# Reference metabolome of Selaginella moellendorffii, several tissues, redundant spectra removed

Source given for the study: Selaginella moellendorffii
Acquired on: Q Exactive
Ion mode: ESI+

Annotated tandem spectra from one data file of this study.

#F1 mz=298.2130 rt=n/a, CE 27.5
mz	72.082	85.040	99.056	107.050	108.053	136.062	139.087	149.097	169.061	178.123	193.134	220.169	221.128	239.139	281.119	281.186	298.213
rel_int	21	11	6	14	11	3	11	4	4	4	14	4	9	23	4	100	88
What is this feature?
Ion C15H28N3O3+, likely [M+H]+ of C15H27N3O3; structure open.
Annotated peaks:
298.213 precursor
281.186 C15H25N2O3+ loss of NH3
239.139 C12H19N2O3+ loss of C3H9N
221.128 C12H17N2O2+ loss of C3H11NO
193.134 C11H17N2O+
169.061 C7H9N2O3+
149.097 C10H13O+
139.087 C7H11N2O+
107.050 C7H7O+
99.056 C4H7N2O+
85.040 C3H5N2O+
72.082 C4H10N+

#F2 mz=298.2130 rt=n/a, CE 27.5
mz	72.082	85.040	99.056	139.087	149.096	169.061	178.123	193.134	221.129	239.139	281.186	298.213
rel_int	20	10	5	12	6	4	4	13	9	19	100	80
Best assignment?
Ion C15H28N3O3+, likely [M+H]+ of C15H27N3O3; structure open.
Annotated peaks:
298.213 precursor
281.186 C15H25N2O3+ loss of NH3
239.139 C12H19N2O3+ loss of C3H9N
221.129 C12H17N2O2+ loss of C3H11NO
193.134 C11H17N2O+
178.123 C11H16NO+
149.096 C10H13O+
139.087 C7H11N2O+
99.056 C4H7N2O+
85.040 C3H5N2O+
72.082 C4H10N+

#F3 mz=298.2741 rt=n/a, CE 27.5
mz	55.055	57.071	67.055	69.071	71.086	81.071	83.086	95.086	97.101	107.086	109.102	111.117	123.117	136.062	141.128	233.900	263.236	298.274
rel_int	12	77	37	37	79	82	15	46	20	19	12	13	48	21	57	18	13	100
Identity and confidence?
Ion formula C18H36NO2+; adduct and structure open.
Annotated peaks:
298.274 precursor
141.128 C9H17O+
123.117 C9H15+
111.117 C8H15+
109.102 C8H13+
107.086 C8H11+
97.101 C7H13+
95.086 C7H11+
83.086 C6H11+
81.071 C6H9+
71.086 C5H11+
69.071 C5H9+
67.055 C5H7+
57.071 C4H9+
55.055 C4H7+

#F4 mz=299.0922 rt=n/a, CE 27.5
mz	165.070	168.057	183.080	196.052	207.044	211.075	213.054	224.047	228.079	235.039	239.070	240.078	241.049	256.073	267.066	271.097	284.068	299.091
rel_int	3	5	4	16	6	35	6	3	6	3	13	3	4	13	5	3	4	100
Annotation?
Ion C17H15O5+, likely [M+H]+ of C17H14O5; structure open.
Annotated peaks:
299.091 precursor
284.068 C16H12O5+•
271.097 C16H15O4+ loss of CO
267.066 C16H11O4+ loss of CH4O
256.073 C15H12O4+•
241.049 C14H9O4+ loss of C3H6O
239.070 C15H11O3+ loss of C2H4O2
228.079 C14H12O3+•
213.054 C13H9O3+ loss of C4H6O2
211.075 C14H11O2+ loss of C3H4O3
196.052 C13H8O2+•
183.080 C13H11O+
168.057 C12H8O+•
165.070 C13H9+

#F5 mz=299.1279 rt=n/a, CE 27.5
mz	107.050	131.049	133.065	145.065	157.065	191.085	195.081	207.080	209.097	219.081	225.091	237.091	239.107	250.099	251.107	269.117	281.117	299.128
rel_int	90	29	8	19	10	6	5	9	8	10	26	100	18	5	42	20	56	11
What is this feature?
Ion formula C18H19O4+; adduct and structure open.
Annotated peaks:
299.128 precursor
281.117 C18H17O3+ loss of H2O
269.117 C17H17O3+ loss of CH2O
251.107 C17H15O2+ loss of CH4O2
239.107 C16H15O2+ loss of C2H4O2
237.091 C16H13O2+ loss of C2H6O2
225.091 C15H13O2+ loss of C3H6O2
219.081 C16H11O+ loss of C2H8O3
209.097 C15H13O+ loss of C3H6O3
207.080 C15H11O+ loss of C3H8O3
195.081 C14H11O+
191.085 C15H11+
157.065 C11H9O+
145.065 C10H9O+
133.065 C9H9O+
131.049 C9H7O+
107.050 C7H7O+

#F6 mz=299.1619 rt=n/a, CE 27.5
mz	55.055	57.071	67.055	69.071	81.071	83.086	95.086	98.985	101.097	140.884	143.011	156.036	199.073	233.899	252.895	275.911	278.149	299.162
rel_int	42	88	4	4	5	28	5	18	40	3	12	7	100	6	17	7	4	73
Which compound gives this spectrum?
Level 2: Bis(2-butoxyethyl) hydrogen phosphate | C12H27O6P | [M+H]+ | CCCCOCCOP(=O)(O)OCCOCCCC.
Annotated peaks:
299.162 precursor
199.073 C6H16O5P+ (*OP(=O)(O)OCCOCCCC)
143.011 C2H8O5P+
101.097 C6H13O+ (*CCOCCCC)
98.985 H4O4P+
83.086 C6H11+
57.071 C4H9+ (*CCCC)
55.055 C4H7+

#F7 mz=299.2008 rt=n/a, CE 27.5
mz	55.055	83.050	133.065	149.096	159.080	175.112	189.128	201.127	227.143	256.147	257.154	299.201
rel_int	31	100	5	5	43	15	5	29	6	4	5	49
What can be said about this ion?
Ion formula C20H27O2+; adduct and structure open.
Annotated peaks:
299.201 precursor
257.154 C17H21O2+ loss of C3H6
227.143 C16H19O+ loss of C4H8O
201.127 C14H17O+ loss of C6H10O
189.128 C13H17O+
175.112 C12H15O+
159.080 C11H11O+
149.096 C10H13O+
133.065 C9H9O+
83.050 C5H7O+
55.055 C4H7+
Chance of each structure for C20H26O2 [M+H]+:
0.07 CC(C)c1cc2c(cc1O)C1(C)CCC(=O)C(C)(C)C1=CC2
0.05 CC(C)=CC(=O)CC1(C)C=Cc2c(C(C)C)ccc(C)c2O1 (in silico)
0.88 something else

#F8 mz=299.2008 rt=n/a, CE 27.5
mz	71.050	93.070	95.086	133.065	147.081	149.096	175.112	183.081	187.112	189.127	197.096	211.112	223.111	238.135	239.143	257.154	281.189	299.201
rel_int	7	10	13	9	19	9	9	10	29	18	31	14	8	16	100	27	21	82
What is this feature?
Ion formula C20H27O2+; adduct and structure open.
Annotated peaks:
299.201 precursor
257.154 C17H21O2+ loss of C3H6
239.143 C17H19O+ loss of C3H8O
238.135 C17H18O+•
211.112 C15H15O+ loss of C5H12O
197.096 C14H13O+
189.127 C13H17O+
187.112 C13H15O+
183.081 C13H11O+
175.112 C12H15O+
149.096 C10H13O+
147.081 C10H11O+
133.065 C9H9O+
95.086 C7H11+
93.070 C7H9+
71.050 C4H7O+

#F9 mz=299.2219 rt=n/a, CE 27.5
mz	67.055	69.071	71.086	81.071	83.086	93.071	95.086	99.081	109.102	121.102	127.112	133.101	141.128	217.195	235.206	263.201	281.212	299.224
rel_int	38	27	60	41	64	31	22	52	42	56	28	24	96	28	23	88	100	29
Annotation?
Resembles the [M+H-H2O]+ spectrum of 8-hydroxy-8-(3-octyloxiran-2-yl)octanoic acid (CCCCCCCCC1OC1C(O)CCCCCCC(=O)O, m/z 297.2424); the precursor differs by +O -CH2. Ion formula C17H31O4+. Treat the relationship as a lead only.
Annotated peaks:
299.224 precursor
281.212 C17H29O3+ loss of H2O
263.201 C17H27O2+ loss of 2 H2O
235.206 C16H27O+ loss of CH2O2 + H2O
141.128 C9H17O+
121.102 C9H13+
109.102 C8H13+
99.081 C6H11O+
95.086 C7H11+
93.071 C7H9+
83.086 C6H11+
81.071 C6H9+
71.086 C5H11+
69.071 C5H9+
67.055 C5H7+

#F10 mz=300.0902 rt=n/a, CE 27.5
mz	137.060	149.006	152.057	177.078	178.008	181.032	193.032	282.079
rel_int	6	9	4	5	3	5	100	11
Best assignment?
Ion C13H18NO5S+, likely [M+H]+ of C13H17NO5S; structure open.
Annotated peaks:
282.079 C13H16NO4S+ loss of H2O
193.032 C10H9O2S+
181.032 C9H9O2S+
149.006 C8H5OS+
137.060 C8H9O2+

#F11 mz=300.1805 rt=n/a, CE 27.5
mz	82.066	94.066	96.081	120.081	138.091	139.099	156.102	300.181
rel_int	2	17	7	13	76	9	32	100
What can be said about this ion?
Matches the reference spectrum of Rinderine. Formula C15H25NO5, ion [M+H]+, structure C1CN2CC=C(COC(=O)C(O)(C(C)C)C(C)O)C2C1O.
Annotated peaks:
300.181 precursor
156.102 C8H14NO2+ (*OCC1=CCN2CCC(O)C12)
138.091 C8H12NO+ (*CC1=CCN2CCC(O)C12)
120.081 C8H10N+
96.081 C6H10N+
94.066 C6H8N+
82.066 C5H8N+

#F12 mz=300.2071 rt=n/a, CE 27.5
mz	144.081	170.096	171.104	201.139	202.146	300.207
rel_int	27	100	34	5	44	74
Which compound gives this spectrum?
Ion C18H26N3O+, likely [M+H]+ of C18H25N3O; structure open.
Annotated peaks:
300.207 precursor
202.146 C13H18N2+•
201.139 C13H17N2+ loss of C5H9NO
171.104 C12H13N+•
170.096 C12H12N+
144.081 C10H10N+

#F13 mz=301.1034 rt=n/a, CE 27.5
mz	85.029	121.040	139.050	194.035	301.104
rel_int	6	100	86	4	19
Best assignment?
Ion C12H17N2O7+, likely [M+H]+ of C12H16N2O7; structure open.
Annotated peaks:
301.104 precursor
139.050 C6H7N2O2+
121.040 C6H5N2O+
85.029 C4H5O2+

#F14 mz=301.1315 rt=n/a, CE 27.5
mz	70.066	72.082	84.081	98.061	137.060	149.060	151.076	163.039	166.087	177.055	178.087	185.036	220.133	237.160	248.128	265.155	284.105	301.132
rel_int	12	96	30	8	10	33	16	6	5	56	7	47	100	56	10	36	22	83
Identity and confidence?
Ion C14H22ClN2O3+, likely [M+H]+ of C14H21ClN2O3; structure open.
Annotated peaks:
301.132 precursor
284.105 C14H19ClNO3+ loss of NH3
265.155 C14H21N2O3+ loss of HCl
237.160 C13H21N2O2+ loss of CHClO
220.133 C13H18NO2+ loss of CH4ClNO
185.036 C9H10ClO2+
178.087 C10H12NO2+
166.087 C9H12NO2+
163.039 C9H7O3+
151.076 C9H11O2+
149.060 C9H9O2+
137.060 C8H9O2+
98.061 C5H8NO+
84.081 C5H10N+
72.082 C4H10N+
70.066 C4H8N+

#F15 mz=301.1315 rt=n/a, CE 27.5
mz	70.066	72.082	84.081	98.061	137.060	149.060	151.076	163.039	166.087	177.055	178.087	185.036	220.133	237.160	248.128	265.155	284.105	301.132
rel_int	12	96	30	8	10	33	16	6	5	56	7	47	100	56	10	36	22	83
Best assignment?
Ion C14H22ClN2O3+, likely [M+H]+ of C14H21ClN2O3; structure open.
Annotated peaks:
301.132 precursor
284.105 C14H19ClNO3+ loss of NH3
265.155 C14H21N2O3+ loss of HCl
237.160 C13H21N2O2+ loss of CHClO
220.133 C13H18NO2+ loss of CH4ClNO
185.036 C9H10ClO2+
178.087 C10H12NO2+
166.087 C9H12NO2+
163.039 C9H7O3+
151.076 C9H11O2+
149.060 C9H9O2+
137.060 C8H9O2+
98.061 C5H8NO+
84.081 C5H10N+
72.082 C4H10N+
70.066 C4H8N+

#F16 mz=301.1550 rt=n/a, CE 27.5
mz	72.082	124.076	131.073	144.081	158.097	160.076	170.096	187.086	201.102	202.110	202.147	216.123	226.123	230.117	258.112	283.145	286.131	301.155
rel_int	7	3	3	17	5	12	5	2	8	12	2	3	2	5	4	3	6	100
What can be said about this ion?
Ion C17H21N2O3+, likely [M+H]+ of C17H20N2O3; structure open.
Annotated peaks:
301.155 precursor
286.131 C16H18N2O3+•
283.145 C17H19N2O2+ loss of H2O
258.112 C15H16NO3+ loss of C2H5N
230.117 C14H16NO2+ loss of C3H5NO
226.123 C15H16NO+ loss of C2H5NO2
202.147 C13H18N2+•
202.110 C12H14N2O+•
201.102 C12H13N2O+
187.086 C11H11N2O+
170.096 C12H12N+
160.076 C10H10NO+
158.097 C11H12N+
144.081 C10H10N+
131.073 C9H9N+•
124.076 C7H10NO+
72.082 C4H10N+

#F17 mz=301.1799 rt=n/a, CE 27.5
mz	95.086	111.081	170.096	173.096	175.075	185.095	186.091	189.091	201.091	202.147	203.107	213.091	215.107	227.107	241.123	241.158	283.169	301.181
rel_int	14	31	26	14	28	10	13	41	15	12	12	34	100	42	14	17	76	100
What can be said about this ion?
Ion formula C19H25O3+; adduct and structure open.
Annotated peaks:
301.181 precursor
283.169 C19H23O2+ loss of H2O
241.158 C17H21O+ loss of C2H4O2
241.123 C16H17O2+ loss of C3H8O
227.107 C15H15O2+ loss of C4H10O
215.107 C14H15O2+ loss of C5H10O
213.091 C14H13O2+ loss of C5H12O
203.107 C13H15O2+ loss of C6H10O
201.091 C13H13O2+
189.091 C12H13O2+
175.075 C11H11O2+
173.096 C12H13O+
111.081 C7H11O+
95.086 C7H11+

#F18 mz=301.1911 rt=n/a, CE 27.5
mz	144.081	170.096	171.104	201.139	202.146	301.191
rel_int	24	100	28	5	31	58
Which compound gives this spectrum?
Ion formula C18H25N2O2+; adduct and structure open.
Annotated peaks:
301.191 precursor
202.146 C13H18N2+•
201.139 C13H17N2+
171.104 C12H13N+•
170.096 C12H12N+
144.081 C10H10N+

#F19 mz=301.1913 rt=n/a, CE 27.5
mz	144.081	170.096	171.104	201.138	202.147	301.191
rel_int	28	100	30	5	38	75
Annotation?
Ion formula C18H25N2O2+; adduct and structure open.
Annotated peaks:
301.191 precursor
202.147 C13H18N2+•
201.138 C13H17N2+
171.104 C12H13N+•
170.096 C12H12N+
144.081 C10H10N+

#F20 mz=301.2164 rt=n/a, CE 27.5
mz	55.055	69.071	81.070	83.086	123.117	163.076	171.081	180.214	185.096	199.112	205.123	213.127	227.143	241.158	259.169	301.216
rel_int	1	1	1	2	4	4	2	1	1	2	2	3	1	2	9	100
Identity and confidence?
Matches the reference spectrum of Sugiol. Formula C20H28O2, ion [M+H]+, structure CC(C)c1cc2c(cc1O)C1(C)CCCC(C)(C)C1CC2=O.
Annotated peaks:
301.216 precursor
259.169 C17H23O2+ loss of C3H6
213.127 C15H17O+ loss of C5H12O
205.123 C13H17O2+ loss of C7H12
199.112 C14H15O+
185.096 C13H13O+
171.081 C12H11O+
163.076 C10H11O2+
123.117 C9H15+
83.086 C6H11+

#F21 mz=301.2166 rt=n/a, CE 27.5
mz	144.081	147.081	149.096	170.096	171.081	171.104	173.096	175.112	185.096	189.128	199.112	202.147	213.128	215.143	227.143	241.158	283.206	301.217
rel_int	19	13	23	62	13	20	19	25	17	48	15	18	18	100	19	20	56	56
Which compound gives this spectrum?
Ion formula C20H29O2+; adduct and structure open.
Annotated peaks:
301.217 precursor
283.206 C20H27O+ loss of H2O
241.158 C17H21O+ loss of C3H8O
227.143 C16H19O+ loss of C4H10O
215.143 C15H19O+ loss of C5H10O
213.128 C15H17O+ loss of C5H12O
199.112 C14H15O+
189.128 C13H17O+
185.096 C13H13O+
175.112 C12H15O+
173.096 C12H13O+
171.081 C12H11O+
149.096 C10H13O+
147.081 C10H11O+
Chance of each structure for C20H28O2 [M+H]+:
0.10 Triptonoterpene, CC(C)c1ccc2c(c1O)CCC1C(C)(C)C(=O)CCC21C
0.07 totaral, CC(C)c1c(O)ccc2c1CCC1C(C)(C=O)CCCC21C
0.04 CC(C)c1cc2c(cc1O)C1(C)CCC(=O)C(C)(C)C1CC2
0.79 something else

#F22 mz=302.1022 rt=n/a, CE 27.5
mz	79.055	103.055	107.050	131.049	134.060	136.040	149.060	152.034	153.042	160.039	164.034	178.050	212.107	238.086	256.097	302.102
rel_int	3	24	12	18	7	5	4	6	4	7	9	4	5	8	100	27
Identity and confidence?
Ion C16H16NO5+, likely [M+H]+ of C16H15NO5; structure open.
Annotated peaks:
302.102 precursor
256.097 C15H14NO3+ loss of CH2O2
238.086 C15H12NO2+ loss of CH2O2 + H2O
212.107 C14H14NO+ loss of C2H2O4
164.034 C8H6NO3+
160.039 C9H6NO2+
152.034 C7H6NO3+
149.060 C9H9O2+
136.040 C7H6NO2+
134.060 C8H8NO+
131.049 C9H7O+
107.050 C7H7O+
103.055 C8H7+
Chance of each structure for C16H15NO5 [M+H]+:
0.14 O=C(O)c1ccc(O)c(NC(Cc2ccccc2)C(=O)O)c1
0.86 something else

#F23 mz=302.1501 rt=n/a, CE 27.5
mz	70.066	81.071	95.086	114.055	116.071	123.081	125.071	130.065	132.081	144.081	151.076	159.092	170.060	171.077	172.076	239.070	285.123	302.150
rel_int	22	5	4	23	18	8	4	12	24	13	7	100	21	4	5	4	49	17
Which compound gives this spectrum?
Tentative: trp-pro (C16H19N3O3, [M+H]+), NC(Cc1c[nH]c2ccccc12)C(=O)N1CCCC1C(=O)O, or a close isomer.
Annotated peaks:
302.150 precursor
285.123 C16H17N2O3+ loss of NH3
170.060 C11H8NO+
159.092 C10H11N2+
144.081 C10H10N+
132.081 C9H10N+

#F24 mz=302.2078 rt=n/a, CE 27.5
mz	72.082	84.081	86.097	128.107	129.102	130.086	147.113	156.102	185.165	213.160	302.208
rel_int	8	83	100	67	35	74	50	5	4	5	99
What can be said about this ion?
Ion C14H28N3O4+, likely [M+H]+ of C14H27N3O4; structure open.
Annotated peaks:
302.208 precursor
213.160 C11H21N2O2+ loss of C3H7NO2
185.165 C10H21N2O+
156.102 C8H14NO2+
147.113 C6H15N2O2+
130.086 C6H12NO2+
129.102 C6H13N2O+
128.107 C7H14NO+
86.097 C5H12N+
84.081 C5H10N+
72.082 C4H10N+
Chance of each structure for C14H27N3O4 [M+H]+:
0.11 CC(=O)NC(CC(C)C)C(=O)NC(CCCCN)C(=O)O
0.04 CCC(C)C(NC(C)=O)C(=O)NC(CCCCN)C(=O)O (in silico)
0.85 something else

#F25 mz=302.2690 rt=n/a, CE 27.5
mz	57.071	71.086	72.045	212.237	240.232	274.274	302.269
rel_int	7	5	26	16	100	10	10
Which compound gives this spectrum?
Ion C17H36NO3+, likely [M+H]+ of C17H35NO3; structure open.
Annotated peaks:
302.269 precursor
274.274 C16H36NO2+ loss of CO
240.232 C15H30NO+ loss of C2H6O2
212.237 C14H30N+ loss of C3H6O3
72.045 C3H6NO+
71.086 C5H11+
57.071 C4H9+

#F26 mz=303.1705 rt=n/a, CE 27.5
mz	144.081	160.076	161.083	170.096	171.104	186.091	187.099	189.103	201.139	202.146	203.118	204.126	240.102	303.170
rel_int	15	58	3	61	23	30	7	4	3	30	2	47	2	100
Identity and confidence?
Ion formula C17H23N2O3+; adduct and structure open.
Annotated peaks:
303.170 precursor
240.102 C15H14NO2+ loss of C2H9NO
204.126 C12H16N2O+•
202.146 C13H18N2+•
201.139 C13H17N2+
189.103 C11H13N2O+
187.099 C12H13NO+•
186.091 C12H12NO+
171.104 C12H13N+•
170.096 C12H12N+
160.076 C10H10NO+
144.081 C10H10N+

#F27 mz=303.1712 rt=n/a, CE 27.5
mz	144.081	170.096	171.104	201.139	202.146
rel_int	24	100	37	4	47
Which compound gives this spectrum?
Ion formula C17H23N2O3+; adduct and structure open.
Annotated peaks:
202.146 C13H18N2+•
201.139 C13H17N2+
171.104 C12H13N+•
170.096 C12H12N+
144.081 C10H10N+

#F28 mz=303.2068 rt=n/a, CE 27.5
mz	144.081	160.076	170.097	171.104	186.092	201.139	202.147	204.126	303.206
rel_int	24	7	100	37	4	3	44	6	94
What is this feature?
Ion C18H27N2O2+, likely [M+H]+ of C18H26N2O2; structure open.
Annotated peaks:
303.206 precursor
202.147 C13H18N2+•
186.092 C12H12NO+
171.104 C12H13N+•
170.097 C12H12N+
160.076 C10H10NO+
144.081 C10H10N+

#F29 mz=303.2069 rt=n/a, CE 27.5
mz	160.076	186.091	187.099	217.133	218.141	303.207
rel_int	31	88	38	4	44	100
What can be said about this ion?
Ion formula C18H27N2O2+; adduct and structure open.
Annotated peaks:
303.207 precursor
218.141 C13H18N2O+•
217.133 C13H17N2O+ loss of C5H10O
187.099 C12H13NO+•
186.091 C12H12NO+
160.076 C10H10NO+
